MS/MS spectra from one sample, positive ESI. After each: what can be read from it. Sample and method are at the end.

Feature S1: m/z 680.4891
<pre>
[147.113, 7]
[251.045, 9] C12H12O4P+
[307.121, 6]
[326.937, 4]
[327.076, 8]
[328.087, 5]
[329.078, 5]
[357.975, 3]
[361.145, 5]
[363.170, 3]
[370.264, 4]
[383.136, 37] C22H24O4P+
[384.144, 14]
[385.147, 6]
[413.347, 3]
[439.205, 85] C26H32O4P+
[440.207, 24]
[441.209, 5]
[447.101, 3]
[493.861, 3]
[494.930, 3]
[495.263, 100] C30H40O4P+
[496.270, 37]
[497.271, 14]
[498.276, 3]
[511.695, 4]
[551.324, 49] C34H48O4P+
[552.331, 17]
[553.334, 4]
[602.388, 3]
[607.390, 38] C38H56O4P+
[608.388, 22] C37H55NO4P+
[663.457, 4]
[664.463, 12]
[665.459, 7]
[678.480, 4]
</pre>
Ion formula C42H67NO4P+; adduct and structure open. Likely class: Organic phosphoric acids and derivatives. RT = 421 s

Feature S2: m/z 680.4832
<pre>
[44.946, 12]
[147.119, 13]
[197.789, 14]
[251.048, 11]
[251.053, 22]
[267.127, 10]
[297.271, 9]
[307.107, 20] C16H20O4P+
[327.077, 21]
[383.137, 72] C22H24O4P+
[384.139, 31]
[385.169, 9]
[439.203, 69] C26H32O4P+
[440.208, 23]
[441.224, 13]
[447.293, 11]
[454.494, 9]
[464.936, 9]
[483.757, 9]
[495.267, 100] C30H40O4P+
[496.274, 39]
[521.459, 9]
[551.331, 90] C34H48O4P+
[551.475, 9]
[552.330, 54]
[607.397, 69]
[608.400, 40]
[609.395, 19]
[662.440, 10]
[663.447, 19] C42H64O4P+
[664.463, 15]
[665.477, 19]
[670.456, 12]
[677.628, 10]
[678.449, 21]
[678.955, 10]
</pre>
Ion formula C42H67NO4P+; adduct and structure open. Likely class: Organic phosphoric acids and derivatives. RT = 541 s

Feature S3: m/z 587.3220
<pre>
[57.956, 2]
[62.926, 2]
[65.971, 3]
[69.966, 3]
[72.054, 2]
[84.884, 2]
[94.003, 2]
[100.858, 2]
[128.835, 3]
[129.117, 3]
[135.928, 2]
[138.060, 2]
[144.088, 2]
[151.126, 3]
[155.990, 2]
[170.095, 30] C12H12N+
[171.101, 5]
[182.098, 2]
[183.794, 2]
[184.112, 18] C13H14N+
[185.115, 4]
[212.108, 27] C14H14NO+
[213.106, 6]
[217.224, 2]
[218.899, 3]
[245.021, 2]
[246.813, 2]
[247.742, 2]
[264.232, 2]
[273.174, 2]
[276.901, 2]
[279.896, 2]
[291.291, 3]
[294.159, 100] C18H20N3O+
[295.163, 27]
[296.164, 3]
</pre>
Ion formula C36H39N6O2+; adduct and structure open. Likely class: Indoles and derivatives. RT = 209 s.
Candidates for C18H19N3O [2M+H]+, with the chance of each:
  ondansetron, Cc1nccn1CC1CCc2c(c3ccccc3n2C)C1=O (0.30)
  Cc1nccn1C1CC(C)c2c(c3ccccc3n2C)C1=O (0.04)
  Cc1nccn1CC1(C)CCC(=O)c2c1[nH]c1ccccc21 (0.03)
  other (0.63)

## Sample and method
Instrument: maXis
Preparation in this study: Stock compounds (10 mM DMSO) pooled per row into methanol, diluted to 10 µM; Kinetex C18 column, 7 min water-acetonitrile gradient with 0.1% formic acid; Bruker maXis qTOF, positive ESI, data-dependent MS/MS.
Extract: methanol
Dose: 10 µM
Run type: standard
Data set: NIH Pharmacologically Active Library
